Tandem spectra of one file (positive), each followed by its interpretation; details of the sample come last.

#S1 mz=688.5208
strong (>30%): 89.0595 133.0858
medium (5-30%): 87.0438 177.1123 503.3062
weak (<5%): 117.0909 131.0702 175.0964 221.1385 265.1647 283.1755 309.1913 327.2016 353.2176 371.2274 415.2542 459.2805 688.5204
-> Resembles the [M+NH4]+ spectrum of Polidocanol (CCCCCCCCCCCCOCCOCCOCCOCCOCCOCCOCCOCCOCCO, m/z 600.4681); the precursor differs by +C4H8O2. (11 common, 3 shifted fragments) So [M+NH4]+ of C34H70O12. Treat the relationship as a lead only. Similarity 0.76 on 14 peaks. Eluted at 10.7 min.
Fragment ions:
- 87.0438 C4H7O2+
- 89.0595 C4H9O2+
- 117.0909 C6H13O2+
- 131.0702 C6H11O3+
- 133.0858 C6H13O3+
- 175.0964 C8H15O4+
- 177.1123 C8H17O4+
- 221.1385 C10H21O5+
- 265.1647 C12H25O6+
- 283.1755 C12H27O7+
- 309.1913 C14H29O7+
- 327.2016 C14H31O8+
- 353.2176 C16H33O8+
- 371.2274 C16H35O9+
- 415.2542 C18H39O10+
- 459.2805 C20H43O11+
- 503.3062 C22H47O12+ (loss of C12H27N)
- 688.5204 precursor

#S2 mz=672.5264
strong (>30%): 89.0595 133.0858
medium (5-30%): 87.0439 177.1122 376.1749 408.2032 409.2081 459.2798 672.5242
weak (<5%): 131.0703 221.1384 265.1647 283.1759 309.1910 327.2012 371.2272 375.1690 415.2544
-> Ion C34H74NO11+, likely [M+NH4]+ of C34H70O11; structure open. Likely class: Organooxygen compounds. Eluted at 10.8 min.
Fragment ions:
- 87.0439 C4H7O2+
- 89.0595 C4H9O2+
- 133.0858 C6H13O3+
- 177.1122 C8H17O4+
- 221.1384 C10H21O5+
- 459.2798 C20H43O11+
- 672.5242 precursor
Chance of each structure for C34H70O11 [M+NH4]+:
- CCCCCCCCCCCCCCOCCOCCOCCOCCOCCOCCOCCOCCOCCOCCO (0.28)
- CCCCCCCCCCCCC(C)OCCOCCOCCOCCOCCOCCOCCOCCOCCOCCO (in silico) (0.05)
- not listed (0.67)

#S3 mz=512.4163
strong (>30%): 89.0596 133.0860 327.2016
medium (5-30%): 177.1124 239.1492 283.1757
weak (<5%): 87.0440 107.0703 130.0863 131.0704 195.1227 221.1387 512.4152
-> Ion C26H58NO8+, likely [M+NH4]+ of C26H54O8; structure open. Likely class: Organooxygen compounds. Eluted at 10.8 min.
Fragment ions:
- 89.0596 C4H9O2+
- 133.0860 C6H13O3+
- 177.1124 C8H17O4+
- 239.1492 C10H23O6+
- 283.1757 C12H27O7+
- 327.2016 C14H31O8+ (loss of C12H27N)
- 512.4152 precursor
Chance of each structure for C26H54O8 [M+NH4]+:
- Dodecylheptaglycol, CCCCCCCCCCCCOCCOCCOCCOCCOCCOCCOCCO (0.30)
- CCCCCCCCCCC(C)OCCOCCOCCOCCOCCOCCOCCO (in silico) (0.05)
- not listed (0.65)

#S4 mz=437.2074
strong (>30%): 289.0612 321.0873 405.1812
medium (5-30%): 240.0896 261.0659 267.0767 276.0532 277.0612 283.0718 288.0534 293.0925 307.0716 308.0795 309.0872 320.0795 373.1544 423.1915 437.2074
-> Ion C25H29N2O5+, likely [M+H]+ of C25H28N2O5; structure open. Likely class: Diazanaphthalenes. Eluted at 10.8 min.
Fragment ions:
- 261.0659 C16H9N2O2+ (loss of C9H20O3)
- 267.0767 C15H11N2O3+ (loss of C10H18O2)
- 277.0612 C16H9N2O3+ (loss of C9H20O2)
- 283.0718 C15H11N2O4+ (loss of C10H18O)
- 293.0925 C17H13N2O3+ (loss of C8H16O2)
- 307.0716 C17H11N2O4+ (loss of C8H18O)
- 308.0795 C17H12N2O4+•
- 309.0872 C17H13N2O4+ (loss of C8H16O)
- 321.0873 C18H13N2O4+ (loss of C7H16O)
- 373.1544 C23H21N2O3+ (loss of C2H8O2)
- 405.1812 C24H25N2O4+ (loss of CH4O)
- 423.1915 C24H27N2O5+ (loss of CH2)
- 437.2074 precursor
Chance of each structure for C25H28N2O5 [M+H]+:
- COC(=O)c1cccc2nc3c(C(=O)C(CCCCC(C)C)C(=O)OC)cccc3nc12 (0.07)
- Oxo-streptophenazine G, CCC(C)CCCC(C(=O)OC)C(=O)c1cccc2nc3c(C(=O)OC)cccc3nc12 (0.06)
- not listed (0.87)

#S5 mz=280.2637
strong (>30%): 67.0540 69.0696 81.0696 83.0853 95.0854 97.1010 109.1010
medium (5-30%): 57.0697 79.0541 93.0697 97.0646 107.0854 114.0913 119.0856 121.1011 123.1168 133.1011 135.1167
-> The ion is C18H34NO+. Likely class: Fatty Acyls. Eluted at 10.9 min.
Fragment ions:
- 57.0697 C4H9+
- 67.0540 C5H7+
- 69.0696 C5H9+
- 79.0541 C6H7+
- 81.0696 C6H9+ (loss of C12H25NO)
- 83.0853 C6H11+ (loss of C12H23NO)
- 93.0697 C7H9+ (loss of C11H25NO)
- 95.0854 C7H11+ (loss of C11H23NO)
- 97.0646 C6H9O+ (loss of C12H25N)
- 97.1010 C7H13+ (loss of C11H21NO)
- 107.0854 C8H11+ (loss of C10H23NO)
- 109.1010 C8H13+ (loss of C10H21NO)
- 114.0913 C6H12NO+ (loss of C12H22)
- 119.0856 C9H11+ (loss of C9H23NO)
- 121.1011 C9H13+ (loss of C9H21NO)
- 123.1168 C9H15+ (loss of C9H19NO)
- 133.1011 C10H13+ (loss of C8H21NO)
- 135.1167 C10H15+ (loss of C8H19NO)

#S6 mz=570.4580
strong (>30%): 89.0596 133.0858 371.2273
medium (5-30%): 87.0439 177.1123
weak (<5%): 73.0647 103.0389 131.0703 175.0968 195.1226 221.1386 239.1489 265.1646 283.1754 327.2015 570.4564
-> Ion C29H64NO9+, likely [M+NH4]+ of C29H60O9; structure open. Eluted at 10.9 min.
Fragment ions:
- 87.0439 C4H7O2+
- 89.0596 C4H9O2+
- 133.0858 C6H13O3+
- 177.1123 C8H17O4+
- 371.2273 C16H35O9+ (loss of C13H29N)
- 570.4564 precursor
Chance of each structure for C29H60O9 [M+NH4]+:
- CCCCCCCCCCCC(C)OCCOCCOCCOCCOCCOCCOCCOCCO (0.26)
- CCCCCCCCCCCCCOCCOCCOCCOCCOCCOCCOCCOCCO (0.14)
- CCCCCCCCCCC(CC)OCCOCCOCCOCCOCCOCCOCCOCCO (in silico) (0.04)
- CCCCCCC(CCCCCC)OCCOCCOCCOCCOCCOCCOCCOCCO (in silico) (0.03)
- not listed (0.53)

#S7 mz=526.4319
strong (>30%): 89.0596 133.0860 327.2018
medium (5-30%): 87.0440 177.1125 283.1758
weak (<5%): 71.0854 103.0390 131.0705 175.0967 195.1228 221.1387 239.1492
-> Ion C27H60NO8+, likely [M+NH4]+ of C27H56O8; structure open. Likely class: Organooxygen compounds. Eluted at 10.9 min.
Fragment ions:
- 87.0440 C4H7O2+
- 239.1492 C10H23O6+
- 283.1758 C12H27O7+
- 327.2018 C14H31O8+ (loss of C13H29N)
Chance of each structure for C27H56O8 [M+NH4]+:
- CCCCCCCCCCCCCOCCOCCOCCOCCOCCOCCOCCO (0.19)
- CCCCCCCCCCCC(C)OCCOCCOCCOCCOCCOCCOCCO (in silico) (0.10)
- not listed (0.71)

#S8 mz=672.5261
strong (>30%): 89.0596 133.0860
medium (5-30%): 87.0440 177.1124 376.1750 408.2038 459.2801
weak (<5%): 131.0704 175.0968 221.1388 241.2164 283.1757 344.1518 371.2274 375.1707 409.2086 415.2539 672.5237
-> Ion C34H74NO11+, likely [M+NH4]+ of C34H70O11; structure open. Likely class: Organooxygen compounds. Eluted at 10.9 min.
Fragment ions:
- 87.0440 C4H7O2+
- 89.0596 C4H9O2+
- 133.0860 C6H13O3+
- 177.1124 C8H17O4+
- 459.2801 C20H43O11+
- 672.5237 precursor
Chance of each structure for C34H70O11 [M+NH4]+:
- CCCCCCCCCCCCCCOCCOCCOCCOCCOCCOCCOCCOCCOCCOCCO (0.28)
- CCCCCCCCCCCCC(C)OCCOCCOCCOCCOCCOCCOCCOCCOCCOCCO (in silico) (0.05)
- not listed (0.67)

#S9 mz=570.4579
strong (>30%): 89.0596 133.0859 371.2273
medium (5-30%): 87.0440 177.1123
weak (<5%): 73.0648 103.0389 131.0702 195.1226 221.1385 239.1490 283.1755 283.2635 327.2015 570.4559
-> Ion C29H64NO9+, likely [M+NH4]+ of C29H60O9; structure open. Likely class: Organooxygen compounds. Eluted at 10.9 min.
Fragment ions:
- 87.0440 C4H7O2+
- 89.0596 C4H9O2+
- 133.0859 C6H13O3+
- 177.1123 C8H17O4+
- 283.1755 C12H27O7+
- 371.2273 C16H35O9+ (loss of C13H29N)
- 570.4559 precursor
Chance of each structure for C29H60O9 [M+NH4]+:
- CCCCCCCCCCCC(C)OCCOCCOCCOCCOCCOCCOCCOCCO (0.26)
- CCCCCCCCCCCCCOCCOCCOCCOCCOCCOCCOCCOCCO (0.14)
- CCCCCCCCCCC(CC)OCCOCCOCCOCCOCCOCCOCCOCCO (in silico) (0.04)
- CCCCCCC(CCCCCC)OCCOCCOCCOCCOCCOCCOCCOCCO (in silico) (0.03)
- not listed (0.53)

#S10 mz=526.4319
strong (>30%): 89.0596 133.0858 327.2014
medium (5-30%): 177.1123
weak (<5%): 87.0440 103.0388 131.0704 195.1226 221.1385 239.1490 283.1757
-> Ion C27H60NO8+, likely [M+NH4]+ of C27H56O8; structure open. Likely class: Organooxygen compounds. Eluted at 10.9 min.
Fragment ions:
- 87.0440 C4H7O2+
- 239.1490 C10H23O6+
- 283.1757 C12H27O7+
- 327.2014 C14H31O8+ (loss of C13H29N)
Chance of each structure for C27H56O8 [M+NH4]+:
- CCCCCCCCCCCCCOCCOCCOCCOCCOCCOCCOCCO (0.19)
- CCCCCCCCCCCC(C)OCCOCCOCCOCCOCCOCCOCCO (in silico) (0.10)
- not listed (0.71)

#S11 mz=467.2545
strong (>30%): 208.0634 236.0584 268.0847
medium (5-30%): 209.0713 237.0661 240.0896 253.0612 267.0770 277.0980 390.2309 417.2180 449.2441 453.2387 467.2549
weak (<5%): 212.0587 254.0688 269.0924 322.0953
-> Ion C27H35N2O5+, likely [M+H]+ of C27H34N2O5; structure open. Likely class: Diazanaphthalenes. Eluted at 10.9 min.
Fragment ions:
- 208.0634 C13H8N2O+•
- 209.0713 C13H9N2O+
- 236.0584 C14H8N2O2+•
- 237.0661 C14H9N2O2+
- 240.0896 C14H12N2O2+•
- 253.0612 C14H9N2O3+
- 267.0770 C15H11N2O3+
- 268.0847 C15H12N2O3+•
- 269.0924 C15H13N2O3+ (loss of C12H22O2)
- 277.0980 C17H13N2O2+ (loss of C10H22O3)
- 417.2180 C26H29N2O3+ (loss of CH6O2)
- 449.2441 C27H33N2O4+ (loss of H2O)
- 453.2387 C26H33N2O5+ (loss of CH2)
- 467.2549 precursor
Chance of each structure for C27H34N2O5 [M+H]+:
- Streptophenazine K, COC(=O)c1cccc2nc3c(C(O)C(CCCCCCC(C)C)C(=O)OC)cccc3nc12 (0.10)
- Streptophenazine J, CCC(C)CCCCCC(C(=O)OC)C(O)c1cccc2nc3c(C(=O)OC)cccc3nc12 (0.07)
- not listed (0.83)

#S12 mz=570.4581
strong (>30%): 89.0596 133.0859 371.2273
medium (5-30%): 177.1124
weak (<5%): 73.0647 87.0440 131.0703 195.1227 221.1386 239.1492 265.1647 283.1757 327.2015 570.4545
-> Ion C29H64NO9+, likely [M+NH4]+ of C29H60O9; structure open. Likely class: Organooxygen compounds. Eluted at 11.0 min.
Fragment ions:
- 87.0440 C4H7O2+
- 89.0596 C4H9O2+
- 133.0859 C6H13O3+
- 177.1124 C8H17O4+
- 371.2273 C16H35O9+ (loss of C13H29N)
- 570.4545 precursor
Chance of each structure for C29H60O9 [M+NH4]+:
- CCCCCCCCCCCC(C)OCCOCCOCCOCCOCCOCCOCCOCCO (0.26)
- CCCCCCCCCCCCCOCCOCCOCCOCCOCCOCCOCCOCCO (0.14)
- CCCCCCCCCCC(CC)OCCOCCOCCOCCOCCOCCOCCOCCO (in silico) (0.04)
- CCCCCCC(CCCCCC)OCCOCCOCCOCCOCCOCCOCCOCCO (in silico) (0.03)
- not listed (0.53)

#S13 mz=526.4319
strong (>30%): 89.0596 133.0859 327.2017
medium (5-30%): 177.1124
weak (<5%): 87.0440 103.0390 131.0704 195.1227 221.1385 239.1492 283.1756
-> Ion C27H60NO8+, likely [M+NH4]+ of C27H56O8; structure open. Likely class: Organooxygen compounds. Eluted at 11.0 min.
Fragment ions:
- 239.1492 C10H23O6+
- 283.1756 C12H27O7+
- 327.2017 C14H31O8+ (loss of C13H29N)
Chance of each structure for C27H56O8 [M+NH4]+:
- CCCCCCCCCCCCCOCCOCCOCCOCCOCCOCCOCCO (0.19)
- CCCCCCCCCCCC(C)OCCOCCOCCOCCOCCOCCOCCO (in silico) (0.10)
- not listed (0.71)

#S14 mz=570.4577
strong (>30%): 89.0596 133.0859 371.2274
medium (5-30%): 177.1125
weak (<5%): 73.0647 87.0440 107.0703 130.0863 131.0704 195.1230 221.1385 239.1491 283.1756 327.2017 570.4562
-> Ion C29H64NO9+, likely [M+NH4]+ of C29H60O9; structure open. Likely class: Organooxygen compounds. Eluted at 11.1 min.
Fragment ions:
- 87.0440 C4H7O2+
- 89.0596 C4H9O2+
- 133.0859 C6H13O3+
- 177.1125 C8H17O4+
- 283.1756 C12H27O7+
- 327.2017 C14H31O8+
- 371.2274 C16H35O9+ (loss of C13H29N)
- 570.4562 precursor
Chance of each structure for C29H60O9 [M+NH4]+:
- CCCCCCCCCCCC(C)OCCOCCOCCOCCOCCOCCOCCOCCO (0.26)
- CCCCCCCCCCCCCOCCOCCOCCOCCOCCOCCOCCOCCO (0.14)
- CCCCCCCCCCC(CC)OCCOCCOCCOCCOCCOCCOCCOCCO (in silico) (0.04)
- CCCCCCC(CCCCCC)OCCOCCOCCOCCOCCOCCOCCOCCO (in silico) (0.03)
- not listed (0.53)

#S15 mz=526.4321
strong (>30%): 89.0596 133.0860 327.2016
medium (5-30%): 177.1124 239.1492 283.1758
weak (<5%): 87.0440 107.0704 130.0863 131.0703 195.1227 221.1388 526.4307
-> Ion C27H60NO8+, likely [M+NH4]+ of C27H56O8; structure open. Likely class: Organooxygen compounds. Eluted at 11.1 min.
Fragment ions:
- 239.1492 C10H23O6+
- 283.1758 C12H27O7+
- 327.2016 C14H31O8+ (loss of C13H29N)
- 526.4307 precursor
Chance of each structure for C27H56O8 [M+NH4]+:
- CCCCCCCCCCCCCOCCOCCOCCOCCOCCOCCOCCO (0.19)
- CCCCCCCCCCCC(C)OCCOCCOCCOCCOCCOCCOCCO (in silico) (0.10)
- not listed (0.71)

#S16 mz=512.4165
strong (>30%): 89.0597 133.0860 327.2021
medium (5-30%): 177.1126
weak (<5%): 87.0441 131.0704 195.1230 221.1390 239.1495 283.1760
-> Ion C26H58NO8+, likely [M+NH4]+ of C26H54O8; structure open. Likely class: Organooxygen compounds. Eluted at 11.2 min.
Fragment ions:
- 89.0597 C4H9O2+
- 133.0860 C6H13O3+
- 177.1126 C8H17O4+
- 239.1495 C10H23O6+
- 283.1760 C12H27O7+
- 327.2021 C14H31O8+ (loss of C12H27N)
Chance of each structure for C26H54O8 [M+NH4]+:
- Dodecylheptaglycol, CCCCCCCCCCCCOCCOCCOCCOCCOCCOCCOCCO (0.30)
- CCCCCCCCCCC(C)OCCOCCOCCOCCOCCOCCOCCO (in silico) (0.05)
- not listed (0.65)

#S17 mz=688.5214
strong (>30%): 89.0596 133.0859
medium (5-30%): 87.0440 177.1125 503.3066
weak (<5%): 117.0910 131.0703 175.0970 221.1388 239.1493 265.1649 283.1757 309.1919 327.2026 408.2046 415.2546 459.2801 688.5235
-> Level 3: related to the [M+NH4]+ ion of Polidocanol, CCCCCCCCCCCCOCCOCCOCCOCCOCCOCCOCCOCCOCCO, with +C4H8O2 (+88.0524 Da). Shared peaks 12, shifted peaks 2. That gives C34H70O12 ([M+NH4]+). Treat the relationship as a lead only. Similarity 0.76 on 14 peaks. Eluted at 11.2 min.
Fragment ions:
- 87.0440 C4H7O2+
- 89.0596 C4H9O2+
- 117.0910 C6H13O2+
- 131.0703 C6H11O3+
- 133.0859 C6H13O3+
- 175.0970 C8H15O4+
- 177.1125 C8H17O4+
- 221.1388 C10H21O5+
- 239.1493 C10H23O6+
- 265.1649 C12H25O6+
- 283.1757 C12H27O7+
- 415.2546 C18H39O10+
- 459.2801 C20H43O11+
- 503.3066 C22H47O12+ (loss of C12H27N)
- 688.5235 precursor

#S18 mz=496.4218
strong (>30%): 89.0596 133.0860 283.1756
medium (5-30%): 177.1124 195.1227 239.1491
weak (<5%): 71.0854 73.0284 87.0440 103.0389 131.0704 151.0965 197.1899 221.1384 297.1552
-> Ion C26H58NO7+, likely [M+NH4]+ of C26H54O7; structure open. Likely class: Organooxygen compounds. Eluted at 11.2 min.
Fragment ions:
- 87.0440 C4H7O2+
- 103.0389 C4H7O3+
- 195.1227 C8H19O5+
- 239.1491 C10H23O6+
- 283.1756 C12H27O7+
Chance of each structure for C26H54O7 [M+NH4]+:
- 3,6,9,12,15,18-Hexaoxadotriacontan-1-ol, CCCCCCCCCCCCCCOCCOCCOCCOCCOCCOCCO (0.30)
- CCCCCCCCCCCCC(C)OCCOCCOCCOCCOCCOCCO (in silico) (0.07)
- not listed (0.63)

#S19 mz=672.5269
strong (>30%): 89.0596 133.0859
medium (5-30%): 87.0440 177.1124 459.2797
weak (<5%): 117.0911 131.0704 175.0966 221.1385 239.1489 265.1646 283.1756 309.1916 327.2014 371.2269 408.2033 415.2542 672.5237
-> Ion C34H74NO11+, likely [M+NH4]+ of C34H70O11; structure open. Likely class: Organooxygen compounds. Eluted at 11.2 min.
Fragment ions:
- 87.0440 C4H7O2+
- 89.0596 C4H9O2+
- 133.0859 C6H13O3+
- 177.1124 C8H17O4+
- 459.2797 C20H43O11+
- 672.5237 precursor
Chance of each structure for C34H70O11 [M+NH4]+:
- CCCCCCCCCCCCCCOCCOCCOCCOCCOCCOCCOCCOCCOCCOCCO (0.28)
- CCCCCCCCCCCCC(C)OCCOCCOCCOCCOCCOCCOCCOCCOCCOCCO (in silico) (0.05)
- not listed (0.67)

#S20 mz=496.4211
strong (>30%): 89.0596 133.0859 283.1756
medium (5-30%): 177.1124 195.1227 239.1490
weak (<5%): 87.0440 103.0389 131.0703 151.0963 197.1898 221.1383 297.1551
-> Ion C26H58NO7+, likely [M+NH4]+ of C26H54O7; structure open. Likely class: Organooxygen compounds. Eluted at 11.3 min.
Fragment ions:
- 195.1227 C8H19O5+
- 239.1490 C10H23O6+
- 283.1756 C12H27O7+
Chance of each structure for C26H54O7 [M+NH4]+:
- 3,6,9,12,15,18-Hexaoxadotriacontan-1-ol, CCCCCCCCCCCCCCOCCOCCOCCOCCOCCOCCO (0.30)
- CCCCCCCCCCCCC(C)OCCOCCOCCOCCOCCOCCO (in silico) (0.07)
- not listed (0.63)

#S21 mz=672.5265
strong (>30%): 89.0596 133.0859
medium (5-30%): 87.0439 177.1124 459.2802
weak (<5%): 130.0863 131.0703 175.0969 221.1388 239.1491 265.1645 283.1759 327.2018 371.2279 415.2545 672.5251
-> Ion C34H74NO11+, likely [M+NH4]+ of C34H70O11; structure open. Eluted at 11.3 min.
Fragment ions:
- 87.0439 C4H7O2+
- 89.0596 C4H9O2+
- 133.0859 C6H13O3+
- 177.1124 C8H17O4+
- 459.2802 C20H43O11+
- 672.5251 precursor
Chance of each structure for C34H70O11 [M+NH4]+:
- CCCCCCCCCCCCCCOCCOCCOCCOCCOCCOCCOCCOCCOCCOCCO (0.28)
- CCCCCCCCCCCCC(C)OCCOCCOCCOCCOCCOCCOCCOCCOCCOCCO (in silico) (0.05)
- not listed (0.67)

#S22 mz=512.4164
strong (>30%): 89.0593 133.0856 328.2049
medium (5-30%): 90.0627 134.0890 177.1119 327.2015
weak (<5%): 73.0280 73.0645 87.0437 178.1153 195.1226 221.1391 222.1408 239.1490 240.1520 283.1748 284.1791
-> Ion C26H58NO8+, likely [M+NH4]+ of C26H54O8; structure open. Likely class: Organooxygen compounds. Eluted at 11.3 min.
Fragment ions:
- 89.0593 C4H9O2+
- 133.0856 C6H13O3+
- 177.1119 C8H17O4+
- 327.2015 C14H31O8+ (loss of C12H27N)
Chance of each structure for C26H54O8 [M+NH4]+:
- Dodecylheptaglycol, CCCCCCCCCCCCOCCOCCOCCOCCOCCOCCOCCO (0.30)
- CCCCCCCCCCC(C)OCCOCCOCCOCCOCCOCCOCCO (in silico) (0.05)
- not listed (0.65)

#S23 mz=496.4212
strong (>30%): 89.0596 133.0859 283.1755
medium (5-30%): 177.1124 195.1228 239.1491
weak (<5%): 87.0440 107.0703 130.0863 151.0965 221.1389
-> Ion C26H58NO7+, likely [M+NH4]+ of C26H54O7; structure open. Likely class: Organooxygen compounds. Eluted at 11.4 min.
Fragment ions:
- 195.1228 C8H19O5+
- 239.1491 C10H23O6+
- 283.1755 C12H27O7+
Chance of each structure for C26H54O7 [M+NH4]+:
- 3,6,9,12,15,18-Hexaoxadotriacontan-1-ol, CCCCCCCCCCCCCCOCCOCCOCCOCCOCCOCCO (0.30)
- CCCCCCCCCCCCC(C)OCCOCCOCCOCCOCCOCCO (in silico) (0.07)
- not listed (0.63)

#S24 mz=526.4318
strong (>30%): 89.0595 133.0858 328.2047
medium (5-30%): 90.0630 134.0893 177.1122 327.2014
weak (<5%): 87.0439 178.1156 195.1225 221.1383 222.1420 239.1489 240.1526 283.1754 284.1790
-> Ion C27H60NO8+, likely [M+NH4]+ of C27H56O8; structure open. Likely class: Organooxygen compounds. Eluted at 11.4 min.
Fragment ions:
- 327.2014 C14H31O8+ (loss of C13H29N)
Chance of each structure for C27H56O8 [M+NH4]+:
- CCCCCCCCCCCCCOCCOCCOCCOCCOCCOCCOCCO (0.18)
- CCCCCCCCCCCC(C)OCCOCCOCCOCCOCCOCCOCCO (in silico) (0.06)
- not listed (0.76)

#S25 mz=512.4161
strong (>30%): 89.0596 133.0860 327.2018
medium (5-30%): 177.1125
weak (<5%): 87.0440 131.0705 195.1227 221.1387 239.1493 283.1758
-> Ion C26H58NO8+, likely [M+NH4]+ of C26H54O8; structure open. Eluted at 11.4 min.
Fragment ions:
- 89.0596 C4H9O2+
- 133.0860 C6H13O3+
- 177.1125 C8H17O4+
- 239.1493 C10H23O6+
- 283.1758 C12H27O7+
- 327.2018 C14H31O8+ (loss of C12H27N)
Chance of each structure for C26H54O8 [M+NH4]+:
- Dodecylheptaglycol, CCCCCCCCCCCCOCCOCCOCCOCCOCCOCCOCCO (0.30)
- CCCCCCCCCCC(C)OCCOCCOCCOCCOCCOCCOCCO (in silico) (0.05)
- not listed (0.65)

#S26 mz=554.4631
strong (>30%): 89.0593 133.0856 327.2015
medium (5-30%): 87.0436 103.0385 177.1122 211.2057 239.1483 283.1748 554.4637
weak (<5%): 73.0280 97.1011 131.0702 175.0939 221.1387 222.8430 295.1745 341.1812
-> Ion C29H64NO8+, likely [M+NH4]+ of C29H60O8; structure open. Eluted at 11.4 min.
Fragment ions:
- 73.0280 C3H5O2+
- 87.0436 C4H7O2+
- 103.0385 C4H7O3+
- 131.0702 C6H11O3+
- 211.2057 C14H27O+
- 239.1483 C10H23O6+
- 283.1748 C12H27O7+
- 327.2015 C14H31O8+
- 554.4637 precursor
Chance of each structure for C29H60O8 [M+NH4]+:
- CCCCCCCCCCCCCCCOCCOCCOCCOCCOCCOCCOCCO (0.24)
- CCCCCCCCCCCCCC(C)OCCOCCOCCOCCOCCOCCOCCO (in silico) (0.06)
- not listed (0.70)

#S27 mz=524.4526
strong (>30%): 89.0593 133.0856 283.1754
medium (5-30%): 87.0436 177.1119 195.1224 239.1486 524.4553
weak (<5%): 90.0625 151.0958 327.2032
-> Ion C28H62NO7+, likely [M+NH4]+ of C28H58O7; structure open. Eluted at 11.4 min.
Fragment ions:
- 87.0436 C4H7O2+
- 195.1224 C8H19O5+
- 239.1486 C10H23O6+
- 283.1754 C12H27O7+
- 524.4553 precursor
Chance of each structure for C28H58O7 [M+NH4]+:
- CCCCCCCCCCCCCCCCOCCOCCOCCOCCOCCOCCO (0.45)
- CCCCCCCCCCCCCCC(C)OCCOCCOCCOCCOCCOCCO (in silico) (0.04)
- not listed (0.51)

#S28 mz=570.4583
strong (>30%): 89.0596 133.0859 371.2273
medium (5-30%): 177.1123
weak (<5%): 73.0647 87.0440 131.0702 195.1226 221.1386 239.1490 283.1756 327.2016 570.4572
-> Ion C29H64NO9+, likely [M+NH4]+ of C29H60O9; structure open. Likely class: Organooxygen compounds. Eluted at 11.4 min.
Fragment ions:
- 87.0440 C4H7O2+
- 89.0596 C4H9O2+
- 133.0859 C6H13O3+
- 177.1123 C8H17O4+
- 283.1756 C12H27O7+
- 371.2273 C16H35O9+ (loss of C13H29N)
- 570.4572 precursor
Chance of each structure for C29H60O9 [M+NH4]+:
- CCCCCCCCCCCC(C)OCCOCCOCCOCCOCCOCCOCCOCCO (0.26)
- CCCCCCCCCCCCCOCCOCCOCCOCCOCCOCCOCCOCCO (0.14)
- CCCCCCCCCCC(CC)OCCOCCOCCOCCOCCOCCOCCOCCO (in silico) (0.04)
- CCCCCCC(CCCCCC)OCCOCCOCCOCCOCCOCCOCCOCCO (in silico) (0.03)
- not listed (0.53)

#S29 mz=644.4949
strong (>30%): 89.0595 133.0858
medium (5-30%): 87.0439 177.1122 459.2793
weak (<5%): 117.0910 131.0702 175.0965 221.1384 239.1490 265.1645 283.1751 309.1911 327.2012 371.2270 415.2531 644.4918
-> Level 3: related to the [M+NH4]+ ion of Polidocanol, CCCCCCCCCCCCOCCOCCOCCOCCOCCOCCOCCOCCOCCO, with +C2H4O (+44.0262 Da). 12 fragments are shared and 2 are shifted. That gives C32H66O11 ([M+NH4]+). The link is tentative. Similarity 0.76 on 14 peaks. Eluted at 11.5 min.
Fragment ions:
- 87.0439 C4H7O2+
- 89.0595 C4H9O2+
- 117.0910 C6H13O2+
- 131.0702 C6H11O3+
- 133.0858 C6H13O3+
- 175.0965 C8H15O4+
- 177.1122 C8H17O4+
- 221.1384 C10H21O5+
- 239.1490 C10H23O6+
- 265.1645 C12H25O6+
- 283.1751 C12H27O7+
- 309.1911 C14H29O7+
- 327.2012 C14H31O8+
- 371.2270 C16H35O9+
- 415.2531 C18H39O10+
- 459.2793 C20H43O11+ (loss of C12H27N)
- 644.4918 precursor

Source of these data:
Species: Amycolatopsis japonicum
Mass spectrometer: Orbitrap ID-X
Preparation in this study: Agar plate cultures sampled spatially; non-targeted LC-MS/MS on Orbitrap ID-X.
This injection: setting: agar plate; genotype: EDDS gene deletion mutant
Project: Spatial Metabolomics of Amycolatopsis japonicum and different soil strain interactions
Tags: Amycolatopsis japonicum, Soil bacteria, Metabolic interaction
